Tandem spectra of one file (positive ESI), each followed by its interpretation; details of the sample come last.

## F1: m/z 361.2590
strong (>30%): 125.0960 [C8H13O+] 275.1996 [C18H27O2+ (CH10O4 lost)] 293.2103 [C18H29O3+ (CH8O3 lost)]
medium (5-30%): 79.0545 [C6H7+] 81.0701 [C6H9+] 83.0856 [C6H11+] 93.0700 [C7H9+] 95.0490 [C6H7O+] 95.0854 [C7H11+] 107.0854 [C8H11+] 111.0803 [C7H11O+] 119.0858 [C9H11+] 121.1012 129.0908 [C7H13O2+] 131.0858 [C10H11+] 133.1009 [C10H13+] 139.1118 [C9H15O+] 145.1013 [C11H13+] 147.1171 [C11H15+] 149.0961 [C10H13O+] 159.1166 [C12H15+] 177.1265 [C12H17O+] 185.1182 [C10H17O3+] 203.1265 [C10H19O4+] 307.2256 [C19H31O3+ (3 H2O lost)] 315.1953 325.2361 [C19H33O4+ (2 H2O lost)] 343.1919
What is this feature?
C19H37O6+; most likely C19H36O6 as [M+H]+. No structure assigned. Confidence 0.96. RT 207 s.

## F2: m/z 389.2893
strong (>30%): 81.0700 [C6H9+] 93.0698 [C7H9+] 95.0855 [C7H11+] 107.0856 [C8H11+] 109.1012 [C8H13+] 121.1011 123.1166 [C9H15+] 135.1170 [C10H15+] 261.2213 279.2317 [C18H31O2+] 389.2873 [C21H41O6+ (precursor)]
medium (5-30%): 79.0545 [C6H7+] 83.0858 [C6H11+] 85.0649 97.1012 [C7H13+] 105.0699 [C8H9+] 119.0855 [C9H11+] 133.1011 [C10H13+] 137.1329 [C10H17+] 147.1171 [C11H15+] 149.0962 149.1326 [C11H17+] 161.1324 [C12H17+] 173.1329 243.2111 297.2429 [C18H33O3+ (C3H8O3 lost)] 353.2679 371.2786 [C21H39O5+ (H2O lost)]
Annotation?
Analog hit: MG 18:2 | [M+H]+ | delta +34.0055 | +H2O2. Formula C21H40O6, [M+H]+. Suggests two hydroxyls across a double bond. The link is tentative. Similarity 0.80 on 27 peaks. RT 210 s.

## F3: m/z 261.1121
strong (>30%): 189.0546 [C11H9O3+ (C4H8O lost)]
medium (5-30%): 131.0491 [C9H7O+] 243.1012 [C15H15O3+ (H2O lost)] 261.1100 [C15H17O4+ (precursor)]
Best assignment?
Composition C15H17O4+; not identified further. Confidence 1.00. RT 176 s.
Chance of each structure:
Meranzin, COc1ccc2ccc(=O)oc2c1CC(O)C(C)(C)O as [M+H-H2O]+, p=0.30
Isomeranzin, COc1ccc2ccc(=O)oc2c1CC(=O)C(C)C as [M+H]+, p=0.16
Meranzin, COc1ccc2ccc(=O)oc2c1CC1OC1(C)C as [M+H]+, p=0.14
not listed, p=0.40

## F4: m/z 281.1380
strong (>30%): 217.1227 [C14H17O2+ (CH2O2 + H2O lost)] 263.1272 [C15H19O4+ (H2O lost)] 281.1358 [C15H21O5+ (precursor)]
medium (5-30%): 107.0855 [C8H11+] 119.0857 [C9H11+] 123.0805 [C8H11O+] 133.1012 [C10H13+] 147.1171 [C11H15+] 157.1013 [C12H13+] 159.1173 [C12H15+] 161.0964 [C11H13O+] 173.1319 [C13H17+] 175.1118 [C12H15O+] 179.1050 189.1275 [C13H17O+ (C2H4O4 lost)] 199.1123 [C14H15O+ (CH6O4 lost)] 203.1062 [C13H15O2+ (C2H6O3 lost)] 221.1178 [C13H17O3+ (C2H4O2 lost)] 235.1321 [C14H19O3+ (CH2O2 lost)] 245.1171 [C15H17O3+ (2 H2O lost)]
weak (<5%): 111.0444 125.0209 145.1014 [C11H13+] 189.0906 [C12H13O2+ (C3H8O3 lost)] 205.1233 [C13H17O2+ (C2H4O3 lost)] 215.1074 [C14H15O2+ (CH6O3 lost)] 217.0868 233.1179 [C14H17O3+ (CH4O2 lost)]
Which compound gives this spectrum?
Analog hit: 14-Hydroxy-Parthenolide | C=C1C(=O)OC2C1CCC(CO)=CCCC1(C)OC21 | [M+H]+ | delta +15.9949 | +O. Formula C15H20O5, [M+H]+. The scaffold is a hypothesis. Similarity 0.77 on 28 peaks. RT 161 s.

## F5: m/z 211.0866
strong (>30%): 211.0866 [C13H11N2O+ (precursor)]
medium (5-30%): 182.0839 [C12H10N2+•] 196.0630 [C12H8N2O+•]
weak (<5%): 86.0600 165.1272 168.0677 [C11H8N2+•] 183.0917 [C12H11N2+ (CO lost)] 193.1227
Which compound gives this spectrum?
C13H11N2O+; most likely C13H10N2O as [M+H]+. No structure assigned. Confidence 0.99. RT 208 s.
Chance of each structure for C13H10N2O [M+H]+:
1-Methoxyphenazine, COc1cccc2nc3ccccc3nc12, p=0.46
Pyocyanin, C[n+]1c2ccccc2nc2c([O-])cccc21, p=0.08
not listed, p=0.46

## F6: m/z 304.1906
strong (>30%): 245.1535 [C16H21O2+ (C2H5NO lost)] 287.1637 [C18H23O3+ (NH3 lost)]
medium (5-30%): 231.1376 [C15H19O2+ (C3H7NO lost)] 243.1740 [C17H23O+ (CH3NO2 lost)] 269.1534 [C18H21O2+ (H2O + NH3 lost)] 304.1907 [C18H26NO3+ (precursor)]
weak (<5%): 227.1439 [C16H19O+ (C2H7NO2 lost)] 241.1580 [C17H21O+ (CH5NO2 lost)]
Annotation?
Composition C18H26NO3+; not identified further. Confidence 0.98. RT 196 s.

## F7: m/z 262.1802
strong (>30%): 98.0964 [C6H12N+] 140.1433 [C9H18N+] 262.1797 [C16H24NO2+ (precursor)]
medium (5-30%): 244.1336
weak (<5%): 81.0699 [C6H9+] 244.1697 [C16H22NO+ (H2O lost)]
Which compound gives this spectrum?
Composition C16H24NO2+; not identified further. Confidence 1.00. RT 183 s.

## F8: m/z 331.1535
strong (>30%): 121.1012 137.0596 [C8H9O2+] 151.0752 [C9H11O2+] 189.0909 [C12H13O2+] 227.1068 [C15H15O2+] 255.1019 [C16H15O3+ (C3H8O2 lost)] 277.2151 287.1277 [C17H19O4+ (C2H4O lost)] 331.1522 [C19H23O5+ (precursor)]
medium (5-30%): 79.0544 [C6H7+] 81.0701 [C6H9+] 91.0542 [C7H7+] 93.0699 [C7H9+] 95.0854 [C7H11+] 119.0492 [C8H7O+] 135.1166 [C10H15+] 149.0597 [C9H9O2+] 163.0753 [C10H11O2+] 165.0907 [C10H13O2+] 173.0959 [C12H13O+] 195.0804 [C14H11O+] 223.0760 253.1215 [C17H17O2+ (C2H6O3 lost)] 259.2050 285.1126 [C17H17O4+ (C2H6O lost)] 285.1472 [C18H21O3+ (CH2O2 lost)] 295.2260 313.1457
What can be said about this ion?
Composition C19H23O5+; not identified further. Confidence 1.00. RT 180 s.

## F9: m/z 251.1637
strong (>30%): 191.1429 [C13H19O+ (C2H4O2 lost)] 205.1584 [C14H21O+ (CH2O2 lost)] 233.1532 [C15H21O2+ (H2O lost)] 251.1637 [C15H23O3+ (precursor)]
medium (5-30%): 81.0701 [C6H9+] 93.0698 [C7H9+] 95.0856 [C7H11+] 105.0700 [C8H9+] 107.0855 [C8H11+] 119.0856 [C9H11+] 121.1010 131.0853 [C10H11+] 133.1012 [C10H13+] 135.1165 [C10H15+] 137.0961 [C9H13O+] 145.1011 [C11H13+] 147.1169 [C11H15+] 149.0964 [C10H13O+] 159.1167 [C12H15+ (C3H8O3 lost)] 163.1116 [C11H15O+ (C4H8O2 lost)] 173.1326 [C13H17+ (C2H6O3 lost)] 177.1274 [C12H17O+ (C3H6O2 lost)] 187.1476 [C14H19+ (CH2O2 + H2O lost)] 191.1064 [C12H15O2+ (C3H8O lost)] 205.1234 [C13H17O2+ (C2H6O lost)] 215.1433 [C15H19O+ (2 H2O lost)] 233.1189 233.1730
What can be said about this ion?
C15H23O3+; most likely C15H22O3 as [M+H]+. No structure assigned. Confidence 0.89. RT 184 s.

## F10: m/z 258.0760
strong (>30%): 258.0760 [C14H12NO4+ (precursor)]
medium (5-30%): 197.0470 [C12H7NO2+•] 214.0504 [C12H8NO3+ (C2H4O lost)] 225.0422 [C13H7NO3+•]
weak (<5%): 122.0605 [C7H8NO+] 146.0598 [C9H8NO+] 160.0756 [C10H10NO+ (C4H2O3 lost)] 169.0519 174.0917 [C11H12NO+ (C3O3 lost)] 195.1377 198.0550 [C12H8NO2+ (C2H4O2 lost)] 202.0861 [C12H12NO2+ (C2O2 lost)] 215.0579 [C12H9NO3+•] 230.1185 240.1034 243.0523 [C13H9NO4+•] 243.1241
Annotation?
C14H12NO4+; most likely C14H11NO4 as [M+H]+. No structure assigned. Confidence 0.96. RT 209 s.
Chance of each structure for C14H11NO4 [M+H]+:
COc1ccc2c(c1OC)C(=O)c1c[nH]cc1C2=O (in silico), p=0.14
COc1ccc2c(c1OC)C(=CC#N)C=C(O)C2=O, p=0.12
not listed, p=0.74

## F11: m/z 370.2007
strong (>30%): 294.1245 [C19H18O3+•] 310.1193 [C19H18O4+•] 325.1432 [C20H21O4+ (C2H7N lost)] 370.2003 [C22H28NO4+ (precursor)]
medium (5-30%): 279.1014 295.0963
Which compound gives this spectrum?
C22H28NO4+; most likely C22H28NO4 as [M]+. No structure assigned. Confidence 0.76. RT 173 s.
Chance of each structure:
COc1cc2ccc3c(CCN(C)C)cc(OC)c(OC)c3c2cc1OC as [M+H]+, p=0.18
N-Methylglaucine, COc1cc2c(cc1OC)-c1c(OC)c(OC)cc3c1C(C2)[N+](C)(C)CC3 as [M]+, p=0.16
O,O'-Dimethylmagnoflorine, COc1ccc2c(c1OC)-c1c(OC)c(OC)cc3c1C(C2)[N+](C)(C)CC3 as [M]+, p=0.13
not listed, p=0.53

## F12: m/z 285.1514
strong (>30%): 267.1412 [C15H23O2S+ (H2O lost)] 285.1513 [C15H25O3S+ (precursor)]
medium (5-30%): 95.0854 [C7H11+] 107.0852 [C8H11+] 117.0696 [C9H9+] 119.0852 [C9H11+] 121.1009 131.0851 [C10H11+] 133.1007 [C10H13+] 145.1009 [C11H13+] 147.1163 [C11H15+] 157.1007 [C12H13+] 161.1319 [C12H17+] 171.1165 [C13H15+] 173.1330 [C13H17+] 177.0905 [C11H13O2+] 187.1477 [C14H19+ (CH6O3S lost)] 191.1420 [C13H19O+ (C2H6O2S lost)] 205.1582 [C14H21O+ (CH4O2S lost)] 215.1427 [C15H19O+ (H6O2S lost)]
weak (<5%): 81.0699 [C6H9+] 105.0697 [C8H9+] 109.1008 [C8H13+] 173.0959 [C12H13O+] 175.1486 [C13H19+] 199.1480 [C15H19+ (H6O3S lost)] 221.1169 [C13H17O3+ (C2H8S lost)] 250.1511
Which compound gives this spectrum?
Best ion formula, uncertain: C15H25O3S+. Confidence 0.69. RT 180 s.

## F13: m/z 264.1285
strong (>30%): 196.0651 [C7H10N5S+ (C5H8 lost)] 264.1281 [C12H18N5S+ (precursor)]
medium (5-30%): 208.0651 [C8H10N5S+ (C4H8 lost)]
weak (<5%): 236.1642
What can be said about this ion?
C12H18N5S+; most likely C12H17N5S as [M+H]+. No structure assigned. Confidence 0.98. RT 185 s.
Chance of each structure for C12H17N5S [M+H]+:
CSc1nc(NCC=C(C)C)c2ncn(C)c2n1, p=0.13
CSc1nc(NCC=C(C)C)c2c(ncn2C)n1, p=0.06
not listed, p=0.81

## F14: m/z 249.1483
strong (>30%): 173.0961 [C12H13O+ (C3H8O2 lost)] 231.1378 [C15H19O2+ (H2O lost)] 249.1466 [C15H21O3+ (precursor)]
medium (5-30%): 105.0698 [C8H9+] 119.0856 [C9H11+] 145.1009 [C11H13+] 147.1167 [C11H15+] 157.1014 [C12H13+ (C3H8O3 lost)] 161.0960 [C11H13O+ (C4H8O2 lost)] 161.1322 [C12H17+ (C3H4O3 lost)] 175.1118 [C12H15O+ (C3H6O2 lost)] 185.1326 [C14H17+ (CH2O2 + H2O lost)] 189.1273 [C13H17O+ (C2H4O2 lost)] 191.1062 [C12H15O2+ (C3H6O lost)] 195.1164 [C15H15+ (3 H2O lost)] 203.1066 [C13H15O2+ (C2H6O lost)] 203.1428 [C14H19O+ (CH2O2 lost)] 213.1275 [C15H17O+ (2 H2O lost)] 217.0494 231.1013
weak (<5%): 143.0854 [C11H11+] 159.1168 [C12H15+ (C3H6O3 lost)] 171.1170 [C13H15+ (C2H6O3 lost)] 185.0961 [C13H13O+ (C2H8O2 lost)] 203.0553
What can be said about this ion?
C15H21O3+; most likely C15H20O3 as [M+H]+. No structure assigned. Confidence 0.86. RT 200 s.

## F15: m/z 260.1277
strong (>30%): 242.1174 [C15H16NO2+ (H2O lost)] 260.1280 [C15H18NO3+ (precursor)]
medium (5-30%): 172.0757 [C11H10NO+ (C4H8O2 lost)]
weak (<5%): 198.1275 [C14H16N+ (CH2O3 lost)] 214.1236 [C14H16NO+ (CH2O2 lost)]
Best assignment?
C15H18NO3+; most likely C15H17NO3 as [M+H]+. No structure assigned. Confidence 0.97. RT 170 s.

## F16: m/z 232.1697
strong (>30%): 232.1695 [C15H22NO+ (precursor)]
medium (5-30%): 146.0965 [C10H12N+ (C5H10O lost)]
weak (<5%): 158.0963 [C11H12N+ (C4H10O lost)] 172.1120 [C12H14N+ (C3H8O lost)] 174.1274 [C12H16N+ (C3H6O lost)] 186.0911 188.1427 [C13H18N+ (C2H4O lost)] 214.0849 214.1226 214.1583 [C15H20N+ (H2O lost)]
Best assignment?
Composition C15H22NO+; not identified further. Confidence 0.99. RT 149 s.

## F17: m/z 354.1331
strong (>30%): 354.1335 [C20H20NO5+ (precursor)]
medium (5-30%): 149.0596 [C9H9O2+] 188.0704 [C11H10NO2+] 189.0782 [C11H11NO2+•]
weak (<5%): 165.0546 [C9H9O3+] 190.0865 [C11H12NO2+] 206.0813 [C11H12NO3+] 247.0743 [C17H11O2+] 273.1471 275.0698 [C18H11O3+ (C2H9NO2 lost)] 293.0804 [C18H13O4+ (C2H7NO lost)] 301.1425 305.0796 [C19H13O4+ (CH7NO lost)] 319.1544 323.0916 [C19H15O5+ (CH5N lost)] 336.1220 [C20H18NO4+ (H2O lost)]
What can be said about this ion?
[M+H]+, C20H19NO5, CN1CCc2cc3c(cc2C(=O)Cc2ccc4c(c2C1)OCO4)OCO3, Protopine [level 2] Ambiguous: 3-methyl-8,10,20,22-tetraoxa-3-azapentacyclo[15.7.0.0,.0,.0,]tetracosa-1(17),5,7(11),12,18,23-hexaen-14-one (CN1Cc2cc3c(cc2CCC(=O)c2cc4c(cc2C1)OCO4)OCO3) fits too. RT 164 s.

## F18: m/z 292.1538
strong (>30%): 202.0861 [C12H12NO2+ (C4H10O2 lost)] 256.1330 [C16H18NO2+ (2 H2O lost)] 274.1435 [C16H20NO3+ (H2O lost)]
medium (5-30%): 172.0757 [C11H10NO+] 224.1075 [C15H14NO+ (CH8O3 lost)]
Identity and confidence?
C16H22NO4+; most likely C16H21NO4 as [M+H]+. No structure assigned. Likely class: Quinolines and derivatives. Confidence 0.99. RT 189 s.
Chance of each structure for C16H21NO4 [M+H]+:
Edulinine, COc1c(CC(O)C(C)(C)O)c(=O)n(C)c2ccccc12, p=0.48
not listed, p=0.52

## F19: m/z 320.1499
strong (>30%): 83.0493 [C5H7O+] 220.0968 [C12H14NO3+] 320.1496 [C17H22NO5+ (precursor)]
medium (5-30%): 192.1020 [C11H14NO2+] 302.1408
What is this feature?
Formula C17H21NO5 ([M+H]+), rings plus double bonds: 8. No structure assigned. RT 184 s.

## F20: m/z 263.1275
strong (>30%): 119.0854 [C9H11+] 173.1326 [C13H17+ (C2H2O4 lost)] 219.1377 [C14H19O2+ (CO2 lost)] 263.1270 [C15H19O4+ (precursor)]
medium (5-30%): 131.0855 [C10H11+] 145.1007 [C11H13+] 157.1016 [C12H13+] 159.0805 [C11H11O+] 159.1163 [C12H15+] 161.0962 [C11H13O+] 161.1328 [C12H17+] 175.0753 [C11H11O2+ (C4H8O2 lost)] 175.1114 [C12H15O+ (C3H4O3 lost)] 189.1274 [C13H17O+ (C2H2O3 lost)] 199.1117 [C14H15O+ (CH2O2 + H2O lost)] 201.1274 [C14H17O+ (CH2O3 lost)] 203.1060 [C13H15O2+ (C2H4O2 lost)] 217.1220 [C14H17O2+ (CH2O2 lost)] 245.1159 [C15H17O3+ (H2O lost)]
weak (<5%): 93.0697 [C7H9+] 133.1008 [C10H13+] 143.0857 [C11H11+] 147.0800 [C10H11O+] 147.1174 [C11H15+] 171.1169 [C13H15+ (C2H4O4 lost)] 173.0960 [C12H13O+ (C3H6O3 lost)] 189.0905 [C12H13O2+ (C3H6O2 lost)] 245.1535
Which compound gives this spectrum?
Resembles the [M+H]+ spectrum of a known compound (CC(C(=O)O)=C1CCC2(C)CCC(=O)C(C)C2C1=O, m/z 265.1434); the precursor differs by -H2. So [M+H]+ of C15H18O4. Treat the relationship as a lead only. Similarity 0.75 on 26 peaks. RT 188 s.

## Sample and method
Organisms in the study include: Pseudomonas, Bacillus, Melon
Mass spectrometer: Q Exactive
Treatment: uninoculated control
Material: soil
Study: bacterized plants
Repository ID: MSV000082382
